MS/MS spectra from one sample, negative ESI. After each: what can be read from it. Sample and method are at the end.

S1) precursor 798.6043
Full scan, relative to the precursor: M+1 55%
60.9281:5
60.9311:5
78.9581:22
168.0421:14
215.0420:32
215.0687:14
224.0692:8
253.2178:5 <C16H29O2->
255.2332:16 <C16H31O2->
279.2344:19 <C18H31O2->
281.2490:84 <C18H33O2->
283.2653:46 <C18H35O2->
301.7022:8
307.2649:100 <C20H35O2->
309.2800:41 <C20H37O2->
311.2944:8
335.2953:7
798.6056:4 <C45H85NO8P- precursor>
Interpretation: Ion C45H85NO8P-, likely [M-H]- of C45H86NO8P; structure open. Likely class: Glycerophospholipids. Observed at 689 s.
Ranked candidates for C45H86NO8P [M-H]-: CCCCCC=CCC=CCCCCCCCCCC(=O)OC(COC(=O)CCCCCCCCCCCCCCCCC)COP(=O)(O)OCCN(C)C, p=0.18 | CCCCCC=CCC=CCCCCCCCCCC(=O)OCC(COP(=O)(O)OCCN(C)C)OC(=O)CCCCCCCCCCCCCCCCC, p=0.11 | something else, p=0.71

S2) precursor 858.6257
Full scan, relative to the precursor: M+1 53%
60.9424:20
78.9583:28
168.0427:12 <C8H8O4-•>
224.0682:10
234.2176:9
255.2343:19 <C16H31O2->
279.2332:75 <C18H31O2->
281.2495:82 <C18H33O2->
283.2640:49
307.2642:100 <C20H35O2->
309.2816:47 <C20H37O2->
311.2973:22 <C20H39O2->
335.2940:11
353.3494:9
701.8692:20
798.6084:17 <C45H85NO8P->
Interpretation: Lipid: PC 38:2 (C46H88NO8P, [M+HCOO]-). Only the total of carbons and double bonds is known. Observed at 690 s.

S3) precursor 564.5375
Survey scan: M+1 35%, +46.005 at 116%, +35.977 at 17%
60.9434:7
235.2059:4
237.2223:26
263.2393:16 <C18H31O->
265.2547:33 <C18H33O->
266.2497:6
268.2636:3
281.2858:5
282.2803:21 <C18H36NO->
283.2650:15 <C18H35O2->
293.2873:3
308.2965:100 <C20H38NO->
324.2916:11 <C20H38NO2->
336.3283:11
516.5162:9
532.5096:7
534.5249:13
564.5375:36 <C36H70NO3- precursor>
Interpretation: [M-H]- of Cer 36:1;O2, C36H71NO3; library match, given at the level the spectrum supports. (ceramide). Observed at 690 s.

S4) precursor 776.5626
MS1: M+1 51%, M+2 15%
57.9538:4
57.9697:4
59.0129:8
60.9435:6
78.9582:14
105.0413:4
140.0114:9 <C2H7NO4P->
196.0381:10 <C5H11NO5P->
231.2132:7 <C17H27->
267.2700:7 <C18H35O->
285.2595:28 <C21H33->
327.8764:4
329.2491:100 <C22H33O2->
443.6552:4
446.3072:8 <C23H45NO5P->
464.3152:25 <C23H47NO6P->
701.2417:6
776.5645:7 <C45H79NO7P- precursor>
Interpretation: Ion C45H79NO7P-, likely [M-H]- of C45H80NO7P; structure open. Likely class: Glycerophospholipids. Observed at 691 s.

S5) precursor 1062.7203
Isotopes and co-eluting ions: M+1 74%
78.9582:16
166.9770:6
168.0428:13 <C8H8O4-•>
185.8477:6
224.0690:11 <C11H12O5-•>
229.1965:6 <C17H25->
283.2431:50
315.3483:6
327.2332:100
467.3906:66
507.4456:7 <C32H59O4->
507.5347:8
702.6163:12
825.5019:7
844.9040:6
Interpretation: [M+HCOO]- of PC 54:12, C62H100NO8P. Observed at 691 s.

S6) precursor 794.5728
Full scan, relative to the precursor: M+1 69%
60.0517:4
60.9424:11
78.9583:18
94.9265:4
140.0109:13
168.0428:5
196.0387:11 <C5H11NO5P->
281.2473:7
283.2652:9 <C18H35O2->
302.8492:4
303.2336:46 <C20H31O2->
303.2693:8 <C21H35O->
311.2956:31 <C20H39O2->
331.2643:8 <C22H35O2->
347.2600:100 <C22H35O3->
349.2743:24
464.3145:6
702.1900:7
Interpretation: phosphatidylethanolamine; PE 20:0_20:4; C45H82NO8P; [M-H]-. Observed at 693 s.

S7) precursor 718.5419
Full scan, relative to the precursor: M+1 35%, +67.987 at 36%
56.0753:2
60.9400:3
78.9580:4
140.0113:4
168.0424:1
196.0377:2
241.2173:1
255.2333:100 <C16H31O2->
269.2509:5 <C17H33O2->
283.2647:29 <C18H35O2->
283.3003:2
458.6947:1
675.3666:1
Interpretation: Level 3: PE 16:0_18:0 | C39H78NO8P | [M-H]-. Observed at 693 s.

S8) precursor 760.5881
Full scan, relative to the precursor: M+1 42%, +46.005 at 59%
60.9476:4
78.9581:5
96.9925:1
152.9953:3
168.0427:5
224.0695:3
241.2175:3
245.9132:1
255.2333:24 <C16H31O2->
269.2491:100 <C17H33O2->
281.2511:2
283.2648:43 <C18H35O2->
283.3000:2
297.2794:9
708.9055:3
709.0544:3
Interpretation: Ion C42H83NO8P-, likely [M-H]- of C42H84NO8P; structure open. Likely class: Glycerophospholipids. Observed at 695 s.

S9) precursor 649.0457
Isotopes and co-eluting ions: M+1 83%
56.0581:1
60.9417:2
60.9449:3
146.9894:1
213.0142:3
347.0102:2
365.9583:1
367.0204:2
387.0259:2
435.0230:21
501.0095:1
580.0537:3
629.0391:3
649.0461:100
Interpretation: Unassigned. Observed at 699 s.

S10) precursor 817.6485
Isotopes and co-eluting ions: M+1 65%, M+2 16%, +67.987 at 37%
60.9304:9
61.9874:11
78.9581:100
111.9328:4
123.1380:4
168.0426:75 <C8H8O4-•>
215.0397:24
215.0660:35
249.0773:4 <C13H13O5->
431.4847:4
757.6265:43 <C43H86N2O6P->
Interpretation: Fragments are those of a sphingomyelin. Mass fits SM 39:1;O2, C44H89N2O6P, as [M+HCOO]-. Observed at 699 s.

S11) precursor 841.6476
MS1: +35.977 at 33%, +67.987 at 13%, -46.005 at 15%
60.9424:11
78.9581:100
105.9358:4
168.0426:77 <C8H8O4-•>
230.9320:4
662.5541:4
781.6249:49 <C45H86N2O6P->
Interpretation: Level 4: C47H90N2O8P-. Observed at 701 s.

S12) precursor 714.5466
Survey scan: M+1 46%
60.9414:3
60.9451:3
78.9580:8
137.9165:2
140.0114:4
196.0365:2
253.2178:3
267.2335:100 <C17H31O2->
281.2491:50 <C18H33O2->
281.2837:3
295.2651:2
344.2044:2
443.0758:2
446.3065:2
464.3166:5 <C23H47NO6P->
692.6519:2
701.9848:3
714.5468:4 <C40H77NO7P- precursor>
Interpretation: Ion C40H77NO7P-, likely [M-H]- of C40H78NO7P; structure open. Likely class: Glycerophospholipids. Observed at 702 s.

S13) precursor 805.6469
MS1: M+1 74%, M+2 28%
60.9382:10
60.9416:8
73.9844:4
78.9581:100
149.9720:5
161.9284:4
168.0426:83 <C8H8O4-•>
255.2340:15 <C16H31O2->
256.2376:6
281.2484:23
282.2529:19
357.2830:12
358.2838:14
701.9312:8
745.6267:51 <C42H86N2O6P->
Interpretation: Fragments are those of a sphingomyelin. Mass fits SM 38:0;O2, C43H89N2O6P, as [M+HCOO]-. Only the total of carbons and double bonds is known. Observed at 705 s.

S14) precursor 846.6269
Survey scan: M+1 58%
60.9446:7
78.9579:10
168.0433:8 <C4H11NO4P->
224.0694:5 <C7H15NO5P->
255.2330:9 <C16H31O2->
267.2335:7 <C17H31O2->
269.2501:8 <C17H33O2->
281.2489:100 <C18H33O2->
283.2648:9 <C18H35O2->
295.2636:22
297.2801:43 <C19H37O2->
309.2815:9 <C20H37O2->
323.2957:6 <C21H39O2->
331.2675:8
337.3124:6 <C22H41O2->
702.2418:8
786.6049:22 <C44H85NO8P->
798.3010:4
Interpretation: [M+HCOO]- of PC 18:1_19:0, C45H88NO8P (rule-based lipid annotation). Observed at 706 s.

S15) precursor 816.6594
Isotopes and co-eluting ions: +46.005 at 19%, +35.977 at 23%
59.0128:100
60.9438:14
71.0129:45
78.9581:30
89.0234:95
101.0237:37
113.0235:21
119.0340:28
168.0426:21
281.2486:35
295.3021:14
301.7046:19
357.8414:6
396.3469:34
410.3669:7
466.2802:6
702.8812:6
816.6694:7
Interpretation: Unassigned. Observed at 706 s.

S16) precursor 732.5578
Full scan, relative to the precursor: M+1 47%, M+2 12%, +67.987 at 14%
60.9416:4
64.0859:2
78.9580:4
140.0107:5
168.8173:2
196.0375:3
255.2332:37 <C16H31O2->
266.0616:2
269.2490:100 <C17H33O2->
276.7703:2
283.2650:37 <C18H35O2->
284.2682:2
297.2800:3
384.0858:2
480.3087:2
702.0755:4
732.5642:2 <C40H79NO8P- precursor>
Interpretation: Level 3: PE 17:0_18:0 | C40H80NO8P | [M-H]-. The spectrum gives chain length, not branching or attachment site. Observed at 707 s.

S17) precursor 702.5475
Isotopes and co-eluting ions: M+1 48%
60.9478:2
60.9509:3
78.9579:6
196.0376:3
241.2183:4
255.2331:100 <C16H31O2->
267.2693:2
269.2490:21 <C17H33O2->
283.2650:3
284.2686:2
446.3067:3
464.3102:2
702.5439:3 <C39H77NO7P- precursor>
Interpretation: Ion C39H77NO7P-, likely [M-H]- of C39H78NO7P; structure open. Likely class: Glycerophospholipids. Observed at 711 s.

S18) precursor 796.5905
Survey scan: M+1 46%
60.9442:7
78.9584:7 <O3P->
90.9729:2
140.0112:4
281.2494:25 <C18H33O2->
349.2757:100 <C22H37O3->
445.5055:3
464.3159:5 <C23H47NO6P->
701.9235:5
796.5852:3 <C45H83NO8P- precursor>
Interpretation: Ion C45H83NO8P-, likely [M-H]- of C45H84NO8P; structure open. Likely class: Glycerophospholipids. Observed at 716 s.
Ranked candidates for C45H84NO8P [M-H]-: CCCCCCCCCCCCCCCCC=COC(COC(=O)CCCCCCCCCCc1oc(CCCCC)c(C)c1C)COP(=O)(O)OCCN (in silico), p=0.09 | CCCCCCCCCCCCCCCCC=COCC(COP(=O)(O)OCCN)OC(=O)CCCCCCCCCCc1oc(CCCCC)c(C)c1C (in silico), p=0.04 | something else, p=0.87

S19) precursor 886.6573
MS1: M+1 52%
78.9582:7
163.0980:3
168.0434:6 <C4H11NO4P->
174.1326:3
181.8728:3
224.0682:5
230.7598:3
253.2178:13 <C16H29O2->
281.2492:100 <C18H33O2->
281.2840:5
309.2801:8 <C20H37O2->
337.3122:34 <C22H41O2->
365.3403:4
411.0779:3
701.8165:5
826.6375:5 <C47H89NO8P->
Interpretation: Fragments are those of a phosphatidylcholine. Mass fits PC 18:1_22:1, C48H92NO8P, as [M+HCOO]-. Observed at 718 s.

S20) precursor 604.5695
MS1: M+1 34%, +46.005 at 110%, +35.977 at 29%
60.9446:9
61.9775:3
67.9138:3
82.1159:3
221.1907:21
247.2083:14 <C17H27O->
250.2184:7 <C16H28NO->
321.3163:31 <C22H41O->
338.3444:17 <C22H44NO->
339.3278:11 <C22H43O2->
364.3595:100 <C24H46NO->
380.3547:13 <C24H46NO2->
517.5543:3
538.9897:4
556.5502:4 <C38H70NO->
572.5396:4
574.5574:9 <C38H72NO2->
604.5689:30 <C39H74NO3- precursor>
Interpretation: The ion is C39H74NO3-. Likely class: Sphingolipids. Observed at 719 s.

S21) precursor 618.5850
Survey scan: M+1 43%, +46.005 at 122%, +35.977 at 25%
60.9452:17
209.1914:38 <C14H25O->
235.2077:20 <C16H27O->
237.2221:33
263.2395:18 <C18H31O->
280.2655:10 <C18H34NO->
301.7050:10
319.3011:34 <C22H39O->
336.3274:13 <C22H42NO->
337.3102:12
347.3326:21 <C24H43O->
362.3437:100 <C24H44NO->
364.3576:13
378.3390:19 <C24H44NO2->
390.3745:96 <C26H48NO->
570.5641:13 <C39H72NO->
588.5713:20
618.5859:64 <C40H76NO3- precursor>
Interpretation: The ion is C40H76NO3-. Likely class: Sphingolipids. Observed at 726 s.

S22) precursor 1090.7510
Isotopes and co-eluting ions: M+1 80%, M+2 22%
78.9580:16
88.0146:6
168.0424:19
195.1673:6
215.0536:56
215.0802:33 <C9H13NO5-•>
224.0693:13 <C11H12O5-•>
283.2439:48 <C21H31->
327.2335:100 <C22H31O2->
439.9229:6
495.4201:66 <C27H60O5P->
554.9881:7
720.4977:8
Interpretation: [M+HCOO]- of PC 56:12, C64H104NO8P. Observed at 727 s.

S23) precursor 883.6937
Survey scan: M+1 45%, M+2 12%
78.9580:100
96.9595:16
97.0108:26
123.9042:6
168.0427:70 <C8H8O4-•>
171.9465:8
702.9314:9
733.5428:7
823.6751:40 <C48H92N2O6P->
Interpretation: Fragments are those of a sphingomyelin. Mass fits SM 44:3;O2, C49H95N2O6P, as [M+HCOO]-. Observed at 727 s.

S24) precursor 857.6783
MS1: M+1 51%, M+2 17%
60.9440:19
78.9581:100
134.0013:7 <C3H5NO3P->
167.0956:8
168.0426:77 <C8H8O4-•>
174.1850:6
191.8816:6
702.3430:13
797.6597:48 <C46H90N2O6P->
Interpretation: Fragments are those of a sphingomyelin. Mass fits SM 42:2;O2, C47H93N2O6P, as [M+HCOO]-. Observed at 728 s.

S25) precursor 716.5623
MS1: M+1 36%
60.9452:2
78.9581:4
140.0123:3
196.0384:2
255.2328:11
267.2700:2
269.2492:100 <C17H33O2->
283.2650:2
301.7087:3
368.6635:2
403.9392:1
446.3018:2
464.3153:4 <C23H47NO6P->
490.3598:1
600.2275:1
701.8953:2
710.0196:2
716.5634:3 <C40H79NO7P- precursor>
Interpretation: Ion C40H79NO7P-, likely [M-H]- of C40H80NO7P; structure open. Likely class: Glycerophospholipids. Observed at 729 s.

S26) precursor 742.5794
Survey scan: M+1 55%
60.9450:4
61.9874:2
78.9579:9
140.0108:6
160.8414:4
196.0383:4 <C5H11NO5P->
253.2555:2
255.2346:4 <C16H31O2->
267.2337:3
279.2331:12 <C18H31O2->
281.2490:52 <C18H33O2->
295.2644:17 <C19H35O2->
309.2805:100 <C20H37O2->
323.2961:3
450.3007:4
478.3260:2
702.0195:3
742.5798:3 <C42H81NO7P- precursor>
Interpretation: Ion C42H81NO7P-, likely [M-H]- of C42H82NO7P; structure open. Likely class: Glycerophospholipids. Observed at 733 s.

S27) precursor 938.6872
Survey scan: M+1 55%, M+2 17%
78.9574:12
178.0644:12 <C6H13NO3P->
277.2178:100 <C18H29O2->
279.2353:13
279.9740:11
281.2487:21 <C18H33O2->
301.7083:29
305.2494:45 <C20H33O2->
365.3443:22 <C24H45O2->
393.3729:33
682.3160:12
702.9568:32
719.8699:14
820.8077:11
878.6658:12 <C51H93NO8P->
Interpretation: Lipid: PC 44:4 (C52H96NO8P, [M+HCOO]-). Only the total of carbons and double bonds is known. Observed at 735 s.

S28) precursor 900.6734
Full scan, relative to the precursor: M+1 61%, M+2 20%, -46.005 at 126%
72.0267:6
78.9581:11
107.9029:6
168.0424:10
267.2335:100 <C17H31O2->
281.2488:99 <C18H33O2->
351.3283:33 <C23H43O2->
365.3421:35
623.1770:6
662.5821:7
702.5909:11
702.7122:8
756.3192:6
840.6492:9 <C48H91NO8P->
Interpretation: Lipid: PC 41:2 (C49H94NO8P, [M+HCOO]-). Observed at 737 s.

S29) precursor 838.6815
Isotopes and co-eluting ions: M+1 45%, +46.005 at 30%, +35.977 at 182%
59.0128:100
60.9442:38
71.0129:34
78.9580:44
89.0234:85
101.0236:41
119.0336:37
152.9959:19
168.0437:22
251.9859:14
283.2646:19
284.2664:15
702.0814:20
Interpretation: Unknown. Observed at 739 s.

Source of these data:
Sample origin: Danio rerio
Acquired on: Thermo Q Exactive HF-X Orbitrap
Preparation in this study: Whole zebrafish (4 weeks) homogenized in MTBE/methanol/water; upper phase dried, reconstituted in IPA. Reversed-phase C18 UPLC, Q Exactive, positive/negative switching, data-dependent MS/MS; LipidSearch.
Study design: Lipidomics of skeletal muscle from zebrafish lacking Tango2, a gene mutated in human episodic rhabdomyolysis, compared with wild-type siblings. The study asks how Tango2 deficiency alters glycerolipid composition at the basal state.
Method: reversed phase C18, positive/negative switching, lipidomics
Material: muscle
Time: 4 weeks
Genotype: wild type
Dataset: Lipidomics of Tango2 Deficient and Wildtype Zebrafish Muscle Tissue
